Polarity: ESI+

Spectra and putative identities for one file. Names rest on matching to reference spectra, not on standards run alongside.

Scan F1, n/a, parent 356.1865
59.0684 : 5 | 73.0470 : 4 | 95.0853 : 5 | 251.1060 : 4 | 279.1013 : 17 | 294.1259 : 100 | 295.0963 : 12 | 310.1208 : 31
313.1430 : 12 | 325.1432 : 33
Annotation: [M+H]+, C21H25NO4, COc1cc2c(cc1OC)-c1c(OC)c(OC)cc3c1C(C2)N(C)CC3, Glaucine [level 2]. Belongs to Aporphines.
Fragment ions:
251.1060: C17H15O2+
279.1013: C18H15O3+ (C3H11NO lost)
294.1259: C19H18O3+•
310.1208: C19H18O4+•
313.1430: C19H21O4+ (C2H5N lost)
325.1432: C20H21O4+ (CH5N lost)

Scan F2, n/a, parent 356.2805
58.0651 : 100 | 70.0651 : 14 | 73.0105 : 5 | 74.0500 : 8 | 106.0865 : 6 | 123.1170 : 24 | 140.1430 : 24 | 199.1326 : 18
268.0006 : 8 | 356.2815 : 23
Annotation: Composition C20H38NO4+; not identified further. (p = 0.99).
Fragment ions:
58.0651: C3H8N+
70.0651: C4H8N+
106.0865: C4H12NO2+
123.1170: C9H15+
140.1430: C9H18N+
199.1326: C11H19O3+
356.2815: C20H38NO4+ precursor

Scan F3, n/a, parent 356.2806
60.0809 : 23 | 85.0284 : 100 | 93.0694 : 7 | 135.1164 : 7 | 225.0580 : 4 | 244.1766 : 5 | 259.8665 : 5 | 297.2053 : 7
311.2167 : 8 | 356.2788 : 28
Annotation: CAR 13:1, C20H37NO4, [M+H]+; acylcarnitine by its class-specific fragments.
Fragment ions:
60.0809: C3H10N+
85.0284: C4H5O2+
93.0694: C7H9+
135.1164: C10H15+
297.2053: C17H29O4+ (C3H9N lost)
356.2788: C20H38NO4+ precursor

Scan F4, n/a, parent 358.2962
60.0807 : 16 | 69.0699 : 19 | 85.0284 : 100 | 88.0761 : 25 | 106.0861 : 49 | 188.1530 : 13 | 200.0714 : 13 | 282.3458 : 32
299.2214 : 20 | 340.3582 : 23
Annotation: Fragments are those of a acylcarnitine. Mass fits CAR 13:0, C20H39NO4, as [M+H]+.
Fragment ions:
60.0807: C3H10N+
69.0699: C5H9+
85.0284: C4H5O2+
88.0761: C4H10NO+
106.0861: C4H12NO2+
299.2214: C17H31O4+ (C3H9N lost)

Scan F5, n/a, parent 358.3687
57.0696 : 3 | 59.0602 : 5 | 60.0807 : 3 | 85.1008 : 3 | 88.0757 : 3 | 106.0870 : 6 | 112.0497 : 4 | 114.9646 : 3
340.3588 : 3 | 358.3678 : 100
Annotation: Composition C22H48NO2+; not identified further. (p = 0.94).
Ranked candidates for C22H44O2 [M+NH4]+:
behenic-acid, CCCCCCCCCCCCCCCCCCCCCC(=O)O: 0.30
Methyl heneicosanoate, CCCCCCCCCCCCCCCCCCCCC(=O)OC: 0.04
not listed: 0.66
Fragment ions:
57.0696: C4H9+
60.0807: C3H10N+
85.1008: C6H13+
88.0757: C4H10NO+
106.0870: C4H12NO2+
340.3588: C22H46NO+ (H2O lost)
358.3678: C22H48NO2+ precursor

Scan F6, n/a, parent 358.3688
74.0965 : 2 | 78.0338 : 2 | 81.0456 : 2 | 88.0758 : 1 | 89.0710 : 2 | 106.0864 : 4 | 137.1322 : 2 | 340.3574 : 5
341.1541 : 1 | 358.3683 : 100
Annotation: Composition C22H48NO2+; not identified further. (p = 0.98).
Ranked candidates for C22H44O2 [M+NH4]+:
behenic-acid, CCCCCCCCCCCCCCCCCCCCCC(=O)O: 0.29
not listed: 0.71
Fragment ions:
74.0965: C4H12N+
88.0758: C4H10NO+
106.0864: C4H12NO2+
137.1322: C10H17+
340.3574: C22H46NO+ (H2O lost)
358.3683: C22H48NO2+ precursor

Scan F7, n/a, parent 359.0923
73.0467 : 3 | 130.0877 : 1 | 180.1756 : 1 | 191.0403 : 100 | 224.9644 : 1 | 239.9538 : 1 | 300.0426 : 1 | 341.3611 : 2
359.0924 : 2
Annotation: No annotation.

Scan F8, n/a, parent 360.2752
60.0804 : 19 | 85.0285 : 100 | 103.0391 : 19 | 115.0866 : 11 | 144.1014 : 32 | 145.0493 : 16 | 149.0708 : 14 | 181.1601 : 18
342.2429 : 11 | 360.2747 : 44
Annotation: Level 3: CAR 12:0;O | C19H37NO5 | [M+H]+.
Fragment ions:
60.0804: C3H10N+
85.0285: C4H5O2+
103.0391: C4H7O3+
144.1014: C7H14NO2+
145.0493: C6H9O4+
360.2747: C19H38NO5+ precursor

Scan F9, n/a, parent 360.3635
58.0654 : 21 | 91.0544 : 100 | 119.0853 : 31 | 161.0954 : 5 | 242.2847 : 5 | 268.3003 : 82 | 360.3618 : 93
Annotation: Ion C25H46N+, likely [M]+ of C25H46N; structure open. (p = 0.94).
Ranked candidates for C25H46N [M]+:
(4-ethylphenyl)methyl-dimethyl-tetradecylazanium, CCCCCCCCCCCCCC[N+](C)(C)Cc1ccc(CC)cc1: 0.49
Cetalkonium, CCCCCCCCCCCCCCCC[N+](C)(C)Cc1ccccc1: 0.13
not listed: 0.38
Fragment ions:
58.0654: C3H8N+
91.0544: C7H7+
119.0853: C9H11+
242.2847: C16H36N+
268.3003: C18H38N+ (C7H8 lost)
360.3618: C25H46N+ precursor

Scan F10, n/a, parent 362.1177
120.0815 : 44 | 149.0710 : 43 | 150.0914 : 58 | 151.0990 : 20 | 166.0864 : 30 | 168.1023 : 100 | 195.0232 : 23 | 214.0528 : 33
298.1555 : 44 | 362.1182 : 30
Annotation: Tentative: Omeprazole sulfone (C17H19N3O4S, [M+H]+), COc1ccc2[nH]c(S(=O)(=O)Cc3ncc(C)c(OC)c3C)nc2c1, or a close isomer. Compound class: Benzimidazoles.
Fragment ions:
120.0815: C8H10N+
149.0710: C8H9N2O+
150.0914: C9H12NO+
151.0990: C9H13NO+•
166.0864: C9H12NO2+
168.1023: C9H14NO2+
214.0528: C9H12NO3S+
298.1555: C17H20N3O2+ (O2S lost)
362.1182: C17H20N3O4S+ precursor

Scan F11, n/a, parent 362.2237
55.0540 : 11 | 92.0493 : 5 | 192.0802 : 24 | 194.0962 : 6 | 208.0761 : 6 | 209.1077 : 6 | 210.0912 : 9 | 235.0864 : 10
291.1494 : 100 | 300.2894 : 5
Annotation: Level 4: C23H27N3O | [M+H]+.
Fragment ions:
55.0540: C4H7+
92.0493: C6H6N+
192.0802: C14H10N+
194.0962: C14H12N+
208.0761: C14H10NO+
209.1077: C14H13N2+
210.0912: C14H12NO+
235.0864: C15H11N2O+
291.1494: C19H19N2O+ (C4H9N lost)

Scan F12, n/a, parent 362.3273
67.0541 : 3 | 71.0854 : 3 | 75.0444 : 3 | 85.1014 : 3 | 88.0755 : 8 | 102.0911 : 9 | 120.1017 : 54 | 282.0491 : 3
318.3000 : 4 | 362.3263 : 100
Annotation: Composition C20H44NO4+; not identified further. (p = 1.00).
Fragment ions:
67.0541: C5H7+
71.0854: C5H11+
75.0444: C3H7O2+
85.1014: C6H13+
88.0755: C4H10NO+
102.0911: C5H12NO+
120.1017: C5H14NO2+
318.3000: C18H40NO3+ (C2H4O lost)
362.3263: C20H44NO4+ precursor

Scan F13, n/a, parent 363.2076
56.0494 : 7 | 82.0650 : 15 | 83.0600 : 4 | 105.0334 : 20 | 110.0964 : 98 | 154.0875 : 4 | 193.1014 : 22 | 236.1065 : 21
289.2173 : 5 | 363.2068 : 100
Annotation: Level 2: Solifenacin | C23H26N2O2 | [M+H]+ | O=C(OC1CN2CCC1CC2)N1CCc2ccccc2C1c1ccccc1.
Fragment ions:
82.0650: C5H8N+
105.0334: C7H5O+
110.0964: C7H12N+ from *C1CN2CCC1CC2
193.1014: C15H13+
236.1065: C16H14NO+ from *C(=O)N1CCc2ccccc2C1c1ccccc1
363.2068: C23H27N2O2+ precursor

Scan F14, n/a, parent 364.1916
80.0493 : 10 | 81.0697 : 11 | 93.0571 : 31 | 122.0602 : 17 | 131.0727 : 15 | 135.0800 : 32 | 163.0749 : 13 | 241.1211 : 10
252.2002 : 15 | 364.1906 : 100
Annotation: Level 4: C23H26NO3+.
Fragment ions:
80.0493: C5H6N+
81.0697: C6H9+
93.0571: C6H7N+•
122.0602: C7H8NO+
131.0727: C9H9N+•
135.0800: C9H11O+
163.0749: C10H11O2+
364.1906: C23H26NO3+ precursor

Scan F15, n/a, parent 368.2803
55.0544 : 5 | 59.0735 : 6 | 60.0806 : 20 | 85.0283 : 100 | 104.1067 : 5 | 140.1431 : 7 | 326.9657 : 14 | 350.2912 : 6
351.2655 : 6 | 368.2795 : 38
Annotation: Composition C21H38NO4+; not identified further. Likely class: Fatty Acyls. (p = 0.98).
Fragment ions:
55.0544: C4H7+
60.0806: C3H10N+
85.0283: C4H5O2+
104.1067: C5H14NO+
140.1431: C9H18N+
368.2795: C21H38NO4+ precursor

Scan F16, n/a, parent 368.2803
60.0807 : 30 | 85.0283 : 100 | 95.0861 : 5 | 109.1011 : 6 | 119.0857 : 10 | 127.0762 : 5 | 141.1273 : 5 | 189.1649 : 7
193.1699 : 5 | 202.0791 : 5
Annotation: Composition C21H38NO4+; not identified further. Likely class: Fatty Acyls. (p = 1.00).
Fragment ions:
60.0807: C3H10N+
85.0283: C4H5O2+
95.0861: C7H11+
109.1011: C8H13+
119.0857: C9H11+
127.0762: C7H11O2+
141.1273: C9H17O+

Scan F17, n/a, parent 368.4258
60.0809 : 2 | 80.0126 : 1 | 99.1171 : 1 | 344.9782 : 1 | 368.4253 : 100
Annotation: Composition C25H54N+; not identified further. Likely class: Organonitrogen compounds. (p = 0.94).
Ranked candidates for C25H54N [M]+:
docosyl(trimethyl)azanium, CCCCCCCCCCCCCCCCCCCCCC[N+](C)(C)C: 0.30
docosan-3-yl(trimethyl)azanium, CCCCCCCCCCCCCCCCCCCC(CC)[N+](C)(C)C: 0.05
docosan-6-yl(trimethyl)azanium, CCCCCCCCCCCCCCCCC(CCCCC)[N+](C)(C)C: 0.05
docosan-4-yl(trimethyl)azanium, CCCCCCCCCCCCCCCCCCC(CCC)[N+](C)(C)C: 0.05
docosan-5-yl(trimethyl)azanium, CCCCCCCCCCCCCCCCCC(CCCC)[N+](C)(C)C: 0.05
not listed: 0.50
Fragment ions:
60.0809: C3H10N+
99.1171: C7H15+
368.4253: C25H54N+ precursor

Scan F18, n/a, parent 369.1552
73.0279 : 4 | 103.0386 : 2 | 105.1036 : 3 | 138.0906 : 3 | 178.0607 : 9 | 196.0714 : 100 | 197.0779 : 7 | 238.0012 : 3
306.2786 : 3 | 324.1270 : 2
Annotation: Unassigned.

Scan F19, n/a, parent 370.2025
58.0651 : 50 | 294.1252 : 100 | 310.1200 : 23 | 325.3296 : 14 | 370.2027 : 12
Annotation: Composition C22H28NO4+; not identified further. (p = 0.98).
Fragment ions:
58.0651: C3H8N+
294.1252: C19H18O3+•
310.1200: C19H18O4+•
370.2027: C22H28NO4+ precursor

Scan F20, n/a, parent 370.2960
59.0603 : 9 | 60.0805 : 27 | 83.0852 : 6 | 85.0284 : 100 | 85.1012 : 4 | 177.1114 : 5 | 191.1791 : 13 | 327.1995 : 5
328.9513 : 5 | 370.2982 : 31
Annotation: Fragments are those of a acylcarnitine. Mass fits CAR 14:1, C21H39NO4, as [M+H]+.
Fragment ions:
60.0805: C3H10N+
83.0852: C6H11+
85.0284: C4H5O2+
85.1012: C6H13+
191.1791: C14H23+
370.2982: C21H40NO4+ precursor
